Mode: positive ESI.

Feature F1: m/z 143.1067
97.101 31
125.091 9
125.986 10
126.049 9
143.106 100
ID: Ion C8H15O2+, likely [M+H]+ of C8H14O2; structure open. Confidence 0.95. It comes off at 85 s.
Chance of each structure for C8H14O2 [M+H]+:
- CCCC1CCCC(=O)O1, p=0.32
- 2-hydroxy-3,3,4-trimethylcyclopentan-1-one, CC1CC(=O)C(O)C1(C)C, p=0.04
- 3-ethyl-2-methylpent-4-enoic acid, C=CC(CC)C(C)C(=O)O, p=0.03
- not listed, p=0.61
Peaks:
- 97.101 C7H13+ loss of CH2O2
- 143.106 precursor

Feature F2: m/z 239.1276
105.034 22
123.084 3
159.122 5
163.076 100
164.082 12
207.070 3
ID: Ion C13H19O4+, likely [M+H]+ of C13H18O4; structure open. Class: Benzene and substituted derivatives. Confidence 0.99. It comes off at 241 s.
Chance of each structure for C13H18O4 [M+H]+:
- 1-(2-hydroxypropoxy)propan-2-yl benzoate, CC(O)COCC(C)OC(=O)c1ccccc1, p=0.30
- 3-(3-hydroxypropoxy)propyl benzoate, O=C(OCCCOCCCO)c1ccccc1, p=0.12
- 2-(2-hydroxypropoxy)propyl benzoate, CC(O)COC(C)COC(=O)c1ccccc1, p=0.06
- 1-(1-hydroxypropan-2-yloxy)propan-2-yl benzoate, CC(CO)OCC(C)OC(=O)c1ccccc1, p=0.06
- 2-(1-hydroxypropan-2-yloxy)propyl benzoate, CC(CO)OC(C)COC(=O)c1ccccc1, p=0.03
- not listed, p=0.43
Peaks:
- 105.034 C7H5O+
- 163.076 C10H11O2+ loss of C3H8O2

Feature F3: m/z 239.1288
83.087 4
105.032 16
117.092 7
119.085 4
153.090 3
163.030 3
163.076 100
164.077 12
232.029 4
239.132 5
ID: Ion C13H19O4+, likely [M+H]+ of C13H18O4; structure open. Class: Benzene and substituted derivatives. Confidence 0.97. It comes off at 244 s.
Chance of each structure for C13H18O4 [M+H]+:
- 1-(2-hydroxypropoxy)propan-2-yl benzoate, CC(O)COCC(C)OC(=O)c1ccccc1, p=0.30
- 3-(3-hydroxypropoxy)propyl benzoate, O=C(OCCCOCCCO)c1ccccc1, p=0.12
- 2-(2-hydroxypropoxy)propyl benzoate, CC(O)COC(C)COC(=O)c1ccccc1, p=0.06
- 1-(1-hydroxypropan-2-yloxy)propan-2-yl benzoate, CC(CO)OCC(C)OC(=O)c1ccccc1, p=0.06
- 2-(1-hydroxypropan-2-yloxy)propyl benzoate, CC(CO)OC(C)COC(=O)c1ccccc1, p=0.03
- not listed, p=0.43
Peaks:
- 105.032 C7H5O+
- 117.092 C6H13O2+
- 163.076 C10H11O2+ loss of C3H8O2

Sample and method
Sample origin: Homo sapiens
Mass spectrometer: maXis
Preparation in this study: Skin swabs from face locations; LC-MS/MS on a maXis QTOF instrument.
Run details: treatment: Colgate facial cleanser; material: facial skin swab; time: day 14, 24 hours after use
Data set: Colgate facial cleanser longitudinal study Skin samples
Tags: Facial cleanser, skin, temporal
